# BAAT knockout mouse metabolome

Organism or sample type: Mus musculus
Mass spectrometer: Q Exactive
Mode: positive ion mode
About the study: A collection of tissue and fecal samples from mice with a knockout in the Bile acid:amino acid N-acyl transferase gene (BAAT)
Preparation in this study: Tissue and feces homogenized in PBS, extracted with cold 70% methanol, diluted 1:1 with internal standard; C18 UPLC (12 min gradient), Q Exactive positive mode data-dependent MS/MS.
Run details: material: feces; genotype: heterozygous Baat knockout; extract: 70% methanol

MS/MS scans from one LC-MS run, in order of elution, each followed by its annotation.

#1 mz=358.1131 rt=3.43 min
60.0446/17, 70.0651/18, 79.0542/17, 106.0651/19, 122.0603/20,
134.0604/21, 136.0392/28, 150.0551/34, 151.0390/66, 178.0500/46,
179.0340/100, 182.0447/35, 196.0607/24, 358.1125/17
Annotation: The ion is C15H20NO9+. Confidence 1.00.
Peak assignments: 60.0446 C2H6NO+ | 70.0651 C4H8N+ | 79.0542 C6H7+ | 106.0651 C7H8N+ | 122.0603 C7H8NO+ | 134.0604 C8H8NO+ | 136.0392 C7H6NO2+ | 150.0551 C8H8NO2+ | 151.0390 C8H7O3+ | 178.0500 C9H8NO3+ | 179.0340 C9H7O4+ | 182.0447 C8H8NO4+ | 196.0607 C9H10NO4+ | 358.1125 precursor

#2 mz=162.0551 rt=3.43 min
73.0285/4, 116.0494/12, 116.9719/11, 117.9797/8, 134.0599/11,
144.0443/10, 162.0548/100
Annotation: Likely formula C9H7NO2 ([M+H]+, ion C9H8NO2+). Confidence 0.97.
Ranked candidates for C9H7NO2 [M+H]+: 2,8-Quinolinediol, O=c1ccc2cccc(O)c2[nH]1: 0.45 | 3-hydroxy-1H-quinolin-2-one, O=c1[nH]c2ccccc2cc1O: 0.07 | quinoline-2,6-diol, Oc1ccc2nc(O)ccc2c1: 0.07 | 2,4-Quinolinediol, Oc1cc(O)c2ccccc2n1: 0.06 | none of these: 0.35
Peak assignments: 73.0285 C3H5O2+ (C6H3N lost) | 116.0494 C8H6N+ (CH2O2 lost) | 134.0599 C8H8NO+ (CO lost) | 144.0443 C9H6NO+ (H2O lost) | 162.0548 precursor

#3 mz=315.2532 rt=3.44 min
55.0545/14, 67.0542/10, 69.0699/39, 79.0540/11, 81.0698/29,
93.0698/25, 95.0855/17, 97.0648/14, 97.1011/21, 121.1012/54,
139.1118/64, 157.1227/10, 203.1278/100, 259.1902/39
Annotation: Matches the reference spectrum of Dibutyl sebacate. Formula C18H34O4, ion [M+H]+, structure C(CCCCCCC(=O)OCCCC)CC(=O)OCCCC. Isomers are not excluded.
Peak assignments: 55.0545 C4H7+ | 67.0542 C5H7+ | 69.0699 C5H9+ | 79.0540 C6H7+ | 81.0698 C6H9+ | 93.0698 C7H9+ | 95.0855 C7H11+ | 97.0648 C6H9O+ | 97.1011 C7H13+ | 121.1012 C9H13+ | 139.1118 C9H15O+ | 157.1227 C9H17O2+ (*CCCCC(=O)OCCCC) | 203.1278 C10H19O4+ | 259.1902 C14H27O4+ (*OC(=O)CCCCCCCCC(=O)OCCCC)

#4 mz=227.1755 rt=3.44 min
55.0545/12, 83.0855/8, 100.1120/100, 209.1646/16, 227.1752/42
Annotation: The ion is C12H23N2O2+. Confidence 1.00.
Peak assignments: 55.0545 C4H7+ | 83.0855 C6H11+ | 100.1120 C6H14N+ | 209.1646 C12H21N2O+ (H2O lost) | 227.1752 precursor

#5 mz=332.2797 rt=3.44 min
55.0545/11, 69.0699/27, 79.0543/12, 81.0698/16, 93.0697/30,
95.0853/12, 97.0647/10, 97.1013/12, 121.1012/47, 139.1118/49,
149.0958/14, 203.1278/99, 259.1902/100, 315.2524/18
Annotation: Dibutyl sebacate, CCCCOC(=O)CCCCCCCCC(=O)OCCCC; C18H34O4, [M+NH4]+. No standard was run. Confidence 0.95.
Ranked candidates for C18H34O4 [M+NH4]+: Dibutyl sebacate, CCCCOC(=O)CCCCCCCCC(=O)OCCCC: 0.95 | none of these: 0.05
Peak assignments: 55.0545 C4H7+ | 69.0699 C5H9+ | 79.0543 C6H7+ | 81.0698 C6H9+ | 93.0697 C7H9+ | 95.0853 C7H11+ | 97.0647 C6H9O+ | 97.1013 C7H13+ | 121.1012 C9H13+ | 139.1118 C9H15O+ | 149.0958 C10H13O+ | 203.1278 C10H19O4+ | 259.1902 C14H27O4+ (*OC(=O)CCCCCCCCC(=O)OCCCC) | 315.2524 C18H35O4+ (NH3 lost)

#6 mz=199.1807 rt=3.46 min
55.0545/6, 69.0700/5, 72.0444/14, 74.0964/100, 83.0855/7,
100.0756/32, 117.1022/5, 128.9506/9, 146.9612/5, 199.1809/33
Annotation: Likely formula C11H22N2O ([M+H]+, ion C11H23N2O+). Confidence 0.94.
Ranked candidates for C11H22N2O [M+H]+: 3-cyclohexyl-1,1-diethylurea, CCN(CC)C(=O)NC1CCCCC1: 0.20 | none of these: 0.80
Peak assignments: 55.0545 C4H7+ | 69.0700 C5H9+ | 72.0444 C3H6NO+ | 74.0964 C4H12N+ | 83.0855 C6H11+ | 100.0756 C5H10NO+ (C6H13N lost) | 117.1022 C5H13N2O+ (C6H10 lost) | 199.1809 precursor

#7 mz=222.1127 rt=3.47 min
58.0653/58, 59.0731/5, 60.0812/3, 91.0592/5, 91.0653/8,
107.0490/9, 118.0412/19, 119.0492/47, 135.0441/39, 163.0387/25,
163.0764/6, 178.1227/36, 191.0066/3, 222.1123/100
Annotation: The ion is C12H16NO3+. Confidence 1.00.
Peak assignments: 58.0653 C3H8N+ | 60.0812 C3H10N+ | 107.0490 C7H7O+ | 118.0412 C8H6O+• | 119.0492 C8H7O+ | 135.0441 C8H7O2+ (C4H9NO lost) | 163.0387 C9H7O3+ (C3H9N lost) | 178.1227 C11H16NO+ (CO2 lost) | 222.1123 precursor

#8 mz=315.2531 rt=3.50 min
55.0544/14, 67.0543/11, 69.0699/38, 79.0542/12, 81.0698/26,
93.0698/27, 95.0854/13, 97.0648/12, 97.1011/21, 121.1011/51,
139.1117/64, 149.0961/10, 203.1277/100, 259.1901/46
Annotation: C18H34O4, seen as [M+H]+. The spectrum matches Dibutyl sebacate, CCCCOC(=O)CCCCCCCCC(=O)OCCCC (MSI level 2). Possibly an in-source product of 5.
Peak assignments: 55.0544 C4H7+ | 67.0543 C5H7+ | 69.0699 C5H9+ | 79.0542 C6H7+ | 81.0698 C6H9+ | 93.0698 C7H9+ | 95.0854 C7H11+ | 97.0648 C6H9O+ | 97.1011 C7H13+ | 121.1011 C9H13+ | 139.1117 C9H15O+ | 149.0961 C10H13O+ | 203.1277 C10H19O4+ | 259.1901 C14H27O4+ (*OC(=O)CCCCCCCCC(=O)OCCCC)

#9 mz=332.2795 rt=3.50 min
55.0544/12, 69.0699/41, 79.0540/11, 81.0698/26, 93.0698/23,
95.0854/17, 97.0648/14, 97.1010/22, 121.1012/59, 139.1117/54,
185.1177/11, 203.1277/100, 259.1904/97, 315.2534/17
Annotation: Dibutyl sebacate, CCCCOC(=O)CCCCCCCCC(=O)OCCCC; C18H34O4, [M+NH4]+. No standard was run. Confidence 0.95.
Ranked candidates for C18H34O4 [M+NH4]+: Dibutyl sebacate, CCCCOC(=O)CCCCCCCCC(=O)OCCCC: 0.95 | none of these: 0.05
Peak assignments: 55.0544 C4H7+ | 69.0699 C5H9+ | 79.0540 C6H7+ | 81.0698 C6H9+ | 93.0698 C7H9+ | 95.0854 C7H11+ | 97.0648 C6H9O+ | 97.1010 C7H13+ | 121.1012 C9H13+ | 139.1117 C9H15O+ | 203.1277 C10H19O4+ | 259.1904 C14H27O4+ (*OC(=O)CCCCCCCCC(=O)OCCCC) | 315.2534 C18H35O4+ (NH3 lost)

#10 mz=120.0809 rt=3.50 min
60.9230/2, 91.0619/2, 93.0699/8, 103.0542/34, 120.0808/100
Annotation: The ion is C8H10N+. Confidence 1.00.
Peak assignments: 93.0699 C7H9+ (HCN lost) | 103.0542 C8H7+ (NH3 lost) | 120.0808 precursor

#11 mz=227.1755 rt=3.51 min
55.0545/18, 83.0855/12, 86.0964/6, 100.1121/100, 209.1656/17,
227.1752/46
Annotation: The ion is C12H23N2O2+. Confidence 1.00.
Peak assignments: 55.0545 C4H7+ | 83.0855 C6H11+ | 86.0964 C5H12N+ | 100.1121 C6H14N+ | 209.1656 C12H21N2O+ (H2O lost) | 227.1752 precursor

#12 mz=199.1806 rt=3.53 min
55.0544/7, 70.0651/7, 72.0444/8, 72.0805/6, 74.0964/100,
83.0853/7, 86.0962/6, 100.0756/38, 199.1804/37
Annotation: Likely formula C11H22N2O ([M+H]+, ion C11H23N2O+). Class: Organic carbonic acids and derivatives. Confidence 0.96.
Ranked candidates for C11H22N2O [M+H]+: 3-cyclohexyl-1,1-diethylurea, CCN(CC)C(=O)NC1CCCCC1: 0.39 | 3-(cyclopentylmethyl)-1,1-diethylurea, CCN(CC)C(=O)NCC1CCCC1: 0.03 | none of these: 0.58
Peak assignments: 55.0544 C4H7+ | 70.0651 C4H8N+ | 72.0444 C3H6NO+ | 72.0805 C4H10N+ | 74.0964 C4H12N+ | 83.0853 C6H11+ | 86.0962 C5H12N+ | 100.0756 C5H10NO+ (C6H13N lost) | 199.1804 precursor

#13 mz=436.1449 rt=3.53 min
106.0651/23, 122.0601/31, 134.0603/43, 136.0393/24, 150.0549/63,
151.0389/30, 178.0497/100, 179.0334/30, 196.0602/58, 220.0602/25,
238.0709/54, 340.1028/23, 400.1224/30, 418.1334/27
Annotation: The ion is C17H26NO12+. Confidence 1.00.
Peak assignments: 106.0651 C7H8N+ | 122.0601 C7H8NO+ | 134.0603 C8H8NO+ | 136.0393 C7H6NO2+ | 150.0549 C8H8NO2+ | 151.0389 C8H7O3+ | 178.0497 C9H8NO3+ | 179.0334 C9H7O4+ | 196.0602 C9H10NO4+ | 220.0602 C11H10NO4+ | 238.0709 C11H12NO5+ | 340.1028 C15H18NO8+ (C2H8O4 lost) | 400.1224 C17H22NO10+ (2 H2O lost) | 418.1334 C17H24NO11+ (H2O lost)

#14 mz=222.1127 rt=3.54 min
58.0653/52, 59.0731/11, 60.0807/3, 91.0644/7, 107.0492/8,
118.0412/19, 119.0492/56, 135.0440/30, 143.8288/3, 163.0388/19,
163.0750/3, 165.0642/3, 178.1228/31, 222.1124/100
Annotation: The ion is C12H16NO3+. Confidence 1.00.
Peak assignments: 58.0653 C3H8N+ | 60.0807 C3H10N+ | 107.0492 C7H7O+ | 118.0412 C8H6O+• | 119.0492 C8H7O+ | 135.0440 C8H7O2+ (C4H9NO lost) | 163.0388 C9H7O3+ (C3H9N lost) | 163.0750 C10H11O2+ (C2H5NO lost) | 178.1228 C11H16NO+ (CO2 lost) | 222.1124 precursor

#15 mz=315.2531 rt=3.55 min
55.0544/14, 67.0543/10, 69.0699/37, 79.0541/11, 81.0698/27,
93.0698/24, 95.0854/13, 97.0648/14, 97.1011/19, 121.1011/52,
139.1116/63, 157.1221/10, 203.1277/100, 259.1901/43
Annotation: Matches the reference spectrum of Dibutyl sebacate. Formula C18H34O4, ion [M+H]+, structure C(=O)(CCCCCCCCC(=O)OCCCC)OCCCC. Co-elutes with 9, which gives this ion as a fragment: possibly formed in the source.
Peak assignments: 55.0544 C4H7+ | 67.0543 C5H7+ | 69.0699 C5H9+ | 79.0541 C6H7+ | 81.0698 C6H9+ | 93.0698 C7H9+ | 95.0854 C7H11+ | 97.0648 C6H9O+ | 97.1011 C7H13+ | 121.1011 C9H13+ | 139.1116 C9H15O+ | 157.1221 C9H17O2+ (*CCCCC(=O)OCCCC) | 203.1277 C10H19O4+ | 259.1901 C14H27O4+ (*OC(=O)CCCCCCCCC(=O)OCCCC)

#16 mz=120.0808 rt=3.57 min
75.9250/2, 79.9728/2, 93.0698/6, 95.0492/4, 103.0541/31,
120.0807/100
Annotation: The ion is C8H10N+. Confidence 1.00.
Peak assignments: 93.0698 C7H9+ (HCN lost) | 103.0541 C8H7+ (NH3 lost) | 120.0807 precursor

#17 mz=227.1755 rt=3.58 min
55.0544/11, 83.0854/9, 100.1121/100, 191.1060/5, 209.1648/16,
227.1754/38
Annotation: The ion is C12H23N2O2+. Confidence 1.00.
Peak assignments: 55.0544 C4H7+ | 83.0854 C6H11+ | 100.1121 C6H14N+ | 209.1648 C12H21N2O+ (H2O lost) | 227.1754 precursor

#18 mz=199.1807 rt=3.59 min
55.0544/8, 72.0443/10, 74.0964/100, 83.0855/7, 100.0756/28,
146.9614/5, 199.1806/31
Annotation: Likely formula C11H22N2O ([M+H]+, ion C11H23N2O+). Class: Organic carbonic acids and derivatives. Confidence 0.95.
Ranked candidates for C11H22N2O [M+H]+: 3-cyclohexyl-1,1-diethylurea, CCN(CC)C(=O)NC1CCCCC1: 0.20 | none of these: 0.80
Peak assignments: 55.0544 C4H7+ | 72.0443 C3H6NO+ | 74.0964 C4H12N+ | 83.0855 C6H11+ | 100.0756 C5H10NO+ (C6H13N lost) | 199.1806 precursor

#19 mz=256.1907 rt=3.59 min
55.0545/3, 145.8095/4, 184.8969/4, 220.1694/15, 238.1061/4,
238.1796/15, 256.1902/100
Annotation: The ion is C14H26NO3+. Confidence 0.96.
Ranked candidates for C14H25NO3 [M+H]+: CC1CCCCN1CC1(O)CCC(C(=O)O)CC1: 0.22 | C=C(C)C1CCC(C)(O)C([N+]2([O-])CCOCC2)C1: 0.10 | none of these: 0.68
Peak assignments: 55.0545 C4H7+ | 220.1694 C14H22NO+ (2 H2O lost) | 238.1796 C14H24NO2+ (H2O lost) | 256.1902 precursor

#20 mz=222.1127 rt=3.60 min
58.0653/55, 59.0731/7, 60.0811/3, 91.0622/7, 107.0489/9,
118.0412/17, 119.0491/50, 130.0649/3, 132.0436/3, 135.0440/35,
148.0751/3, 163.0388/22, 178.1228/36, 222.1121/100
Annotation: The ion is C12H16NO3+. Confidence 1.00.
Peak assignments: 58.0653 C3H8N+ | 60.0811 C3H10N+ | 107.0489 C7H7O+ | 118.0412 C8H6O+• | 119.0491 C8H7O+ | 130.0649 C9H8N+ (C3H8O3 lost) | 132.0436 C8H6NO+ (C4H10O2 lost) | 135.0440 C8H7O2+ (C4H9NO lost) | 148.0751 C9H10NO+ (C3H6O2 lost) | 163.0388 C9H7O3+ (C3H9N lost) | 178.1228 C11H16NO+ (CO2 lost) | 222.1121 precursor

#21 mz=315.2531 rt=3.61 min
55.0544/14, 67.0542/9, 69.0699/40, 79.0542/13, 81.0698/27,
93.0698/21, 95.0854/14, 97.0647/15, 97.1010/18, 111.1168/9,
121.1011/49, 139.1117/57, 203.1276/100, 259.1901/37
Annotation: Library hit: Dibutyl sebacate; C18H34O4; [M+H]+; CCCCOC(=O)CCCCCCCCC(=O)OCCCC. Regioisomers cannot be ruled out by MS2.
Peak assignments: 55.0544 C4H7+ | 67.0542 C5H7+ | 69.0699 C5H9+ | 79.0542 C6H7+ | 81.0698 C6H9+ | 93.0698 C7H9+ | 95.0854 C7H11+ | 97.0647 C6H9O+ | 97.1010 C7H13+ | 111.1168 C8H15+ | 121.1011 C9H13+ | 139.1117 C9H15O+ | 203.1276 C10H19O4+ | 259.1901 C14H27O4+ (*OC(=O)CCCCCCCCC(=O)OCCCC)

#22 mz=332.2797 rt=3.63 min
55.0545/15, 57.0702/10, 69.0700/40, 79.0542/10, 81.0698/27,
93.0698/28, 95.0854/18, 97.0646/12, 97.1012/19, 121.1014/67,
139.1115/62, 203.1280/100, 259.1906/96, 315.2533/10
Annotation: Dibutyl sebacate, CCCCOC(=O)CCCCCCCCC(=O)OCCCC; C18H34O4, [M+NH4]+. No standard was run. Confidence 0.95.
Ranked candidates for C18H34O4 [M+NH4]+: Dibutyl sebacate, CCCCOC(=O)CCCCCCCCC(=O)OCCCC: 0.95 | none of these: 0.05
Peak assignments: 55.0545 C4H7+ | 57.0702 C4H9+ (*CCCC) | 69.0700 C5H9+ | 79.0542 C6H7+ | 81.0698 C6H9+ | 93.0698 C7H9+ | 95.0854 C7H11+ | 97.0646 C6H9O+ | 97.1012 C7H13+ | 121.1014 C9H13+ | 139.1115 C9H15O+ | 203.1280 C10H19O4+ | 259.1906 C14H27O4+ (*OC(=O)CCCCCCCCC(=O)OCCCC) | 315.2533 C18H35O4+ (NH3 lost)

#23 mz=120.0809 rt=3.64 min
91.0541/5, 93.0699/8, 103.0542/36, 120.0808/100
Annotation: The ion is C8H10N+. Confidence 1.00.
Peak assignments: 91.0541 C7H7+ (CH3N lost) | 93.0699 C7H9+ (HCN lost) | 103.0542 C8H7+ (NH3 lost) | 120.0808 precursor

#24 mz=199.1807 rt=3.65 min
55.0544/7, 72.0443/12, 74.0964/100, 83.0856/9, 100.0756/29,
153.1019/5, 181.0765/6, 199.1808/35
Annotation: Likely formula C11H22N2O ([M+H]+, ion C11H23N2O+). Confidence 0.95.
Ranked candidates for C11H22N2O [M+H]+: 3-cyclohexyl-1,1-diethylurea, CCN(CC)C(=O)NC1CCCCC1: 0.20 | none of these: 0.80
Peak assignments: 55.0544 C4H7+ | 72.0443 C3H6NO+ | 74.0964 C4H12N+ | 83.0856 C6H11+ | 100.0756 C5H10NO+ (C6H13N lost) | 199.1808 precursor

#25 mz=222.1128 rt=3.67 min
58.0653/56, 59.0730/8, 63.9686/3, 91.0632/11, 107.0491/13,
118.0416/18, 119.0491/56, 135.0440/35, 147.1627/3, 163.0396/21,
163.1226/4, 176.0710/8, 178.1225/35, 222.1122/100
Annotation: The ion is C12H16NO3+. Confidence 1.00.
Peak assignments: 58.0653 C3H8N+ | 107.0491 C7H7O+ | 118.0416 C8H6O+• | 119.0491 C8H7O+ | 135.0440 C8H7O2+ (C4H9NO lost) | 163.0396 C9H7O3+ (C3H9N lost) | 176.0710 C10H10NO2+ (C2H6O lost) | 178.1225 C11H16NO+ (CO2 lost) | 222.1122 precursor

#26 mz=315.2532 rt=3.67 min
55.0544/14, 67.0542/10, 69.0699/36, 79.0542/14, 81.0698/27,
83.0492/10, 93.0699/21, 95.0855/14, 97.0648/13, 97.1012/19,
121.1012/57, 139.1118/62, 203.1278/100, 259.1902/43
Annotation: [M+H]+, C18H34O4, CCCCOC(=O)CCCCCCCCC(=O)OCCCC, Dibutyl sebacate [level 2].
Peak assignments: 55.0544 C4H7+ | 67.0542 C5H7+ | 69.0699 C5H9+ | 79.0542 C6H7+ | 81.0698 C6H9+ | 83.0492 C5H7O+ | 93.0699 C7H9+ | 95.0855 C7H11+ | 97.0648 C6H9O+ | 97.1012 C7H13+ | 121.1012 C9H13+ | 139.1118 C9H15O+ | 203.1278 C10H19O4+ | 259.1902 C14H27O4+ (*OC(=O)CCCCCCCCC(=O)OCCCC)

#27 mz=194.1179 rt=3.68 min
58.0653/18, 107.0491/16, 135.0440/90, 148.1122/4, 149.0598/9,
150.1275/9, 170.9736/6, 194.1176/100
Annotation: The ion is C11H16NO2+. Confidence 1.00.
Peak assignments: 58.0653 C3H8N+ | 107.0491 C7H7O+ (C4H9NO lost) | 135.0440 C8H7O2+ (C3H9N lost) | 148.1122 C10H14N+ (CH2O2 lost) | 149.0598 C9H9O2+ (C2H7N lost) | 150.1275 C10H16N+ (CO2 lost) | 194.1176 precursor

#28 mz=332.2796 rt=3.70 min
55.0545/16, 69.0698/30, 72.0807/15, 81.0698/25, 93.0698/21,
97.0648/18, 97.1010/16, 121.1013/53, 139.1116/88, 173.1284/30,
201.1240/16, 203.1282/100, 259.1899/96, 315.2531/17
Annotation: The ion is C18H38NO4+. Confidence 1.00.
Peak assignments: 55.0545 C4H7+ | 69.0698 C5H9+ | 81.0698 C6H9+ | 93.0698 C7H9+ | 97.0648 C6H9O+ | 97.1010 C7H13+ | 121.1013 C9H13+ | 139.1116 C9H15O+ | 203.1282 C10H19O4+ | 259.1899 C14H27O4+ (C4H11N lost) | 315.2531 C18H35O4+ (NH3 lost)

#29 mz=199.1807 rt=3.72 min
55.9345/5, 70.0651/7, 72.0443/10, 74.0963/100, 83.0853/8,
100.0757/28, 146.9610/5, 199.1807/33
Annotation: Likely formula C11H22N2O ([M+H]+, ion C11H23N2O+). Confidence 0.94.
Ranked candidates for C11H22N2O [M+H]+: 3-cyclohexyl-1,1-diethylurea, CCN(CC)C(=O)NC1CCCCC1: 0.20 | none of these: 0.80
Peak assignments: 70.0651 C4H8N+ | 72.0443 C3H6NO+ | 74.0963 C4H12N+ | 83.0853 C6H11+ | 100.0757 C5H10NO+ (C6H13N lost) | 199.1807 precursor

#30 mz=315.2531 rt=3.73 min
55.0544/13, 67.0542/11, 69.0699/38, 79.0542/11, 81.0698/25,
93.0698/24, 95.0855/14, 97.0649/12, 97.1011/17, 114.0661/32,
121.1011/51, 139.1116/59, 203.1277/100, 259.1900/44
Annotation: Dibutyl sebacate, C18H34O4, [M+H]+, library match (level 2). SMILES C(CCCCCCCC(=O)OCCCC)C(=O)OCCCC Co-elutes with 28, which gives this ion as a fragment: possibly formed in the source.
Peak assignments: 55.0544 C4H7+ | 67.0542 C5H7+ | 69.0699 C5H9+ | 79.0542 C6H7+ | 81.0698 C6H9+ | 93.0698 C7H9+ | 95.0855 C7H11+ | 97.0649 C6H9O+ | 97.1011 C7H13+ | 121.1011 C9H13+ | 139.1116 C9H15O+ | 203.1277 C10H19O4+ | 259.1900 C14H27O4+ (*OC(=O)CCCCCCCCC(=O)OCCCC)

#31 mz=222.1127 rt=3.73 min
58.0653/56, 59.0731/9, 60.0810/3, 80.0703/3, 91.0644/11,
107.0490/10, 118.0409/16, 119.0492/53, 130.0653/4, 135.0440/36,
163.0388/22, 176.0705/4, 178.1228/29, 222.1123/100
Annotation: The ion is C12H16NO3+. Confidence 1.00.
Peak assignments: 58.0653 C3H8N+ | 60.0810 C3H10N+ | 107.0490 C7H7O+ | 118.0409 C8H6O+• | 119.0492 C8H7O+ | 130.0653 C9H8N+ (C3H8O3 lost) | 135.0440 C8H7O2+ (C4H9NO lost) | 163.0388 C9H7O3+ (C3H9N lost) | 176.0705 C10H10NO2+ (C2H6O lost) | 178.1228 C11H16NO+ (CO2 lost) | 222.1123 precursor

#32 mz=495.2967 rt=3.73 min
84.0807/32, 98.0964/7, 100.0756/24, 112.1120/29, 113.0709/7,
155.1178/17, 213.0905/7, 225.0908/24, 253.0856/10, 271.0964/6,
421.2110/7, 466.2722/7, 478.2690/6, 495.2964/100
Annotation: Likely formula C28H38N4O4 ([M+H]+, ion C28H39N4O4+). Confidence 0.97.
Ranked candidates for C28H38N4O4 [M+H]+: O=C1CC2NCCCNCCCCN(CCCN1)C(=O)CCc1ccc(O)c(c1)Oc1ccc2cc1 (in silico): 0.17 | O=C1CC2NCCCNCCCCN(CCCN1)C(=O)C(Cc1ccc(O)cc1)c1cc2ccc1O (in silico): 0.03 | none of these: 0.80
Peak assignments: 84.0807 C5H10N+ | 98.0964 C6H12N+ | 100.0756 C5H10NO+ | 112.1120 C7H14N+ | 113.0709 C5H9N2O+ | 155.1178 C8H15N2O+ | 213.0905 C14H13O2+ | 225.0908 C15H13O2+ | 253.0856 C16H13O3+ | 271.0964 C16H15O4+ | 421.2110 C25H29N2O4+ (C3H10N2 lost) | 478.2690 C28H36N3O4+ (NH3 lost) | 495.2964 precursor

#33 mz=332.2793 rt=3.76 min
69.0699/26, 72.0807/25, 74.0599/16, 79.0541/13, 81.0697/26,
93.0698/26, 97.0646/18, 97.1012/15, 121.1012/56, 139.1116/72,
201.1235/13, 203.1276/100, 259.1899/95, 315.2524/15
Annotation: The ion is C18H38NO4+. Confidence 1.00.
Peak assignments: 69.0699 C5H9+ | 79.0541 C6H7+ | 81.0697 C6H9+ | 93.0698 C7H9+ | 97.0646 C6H9O+ | 97.1012 C7H13+ | 121.1012 C9H13+ | 139.1116 C9H15O+ | 203.1276 C10H19O4+ | 259.1899 C14H27O4+ (C4H11N lost) | 315.2524 C18H35O4+ (NH3 lost)
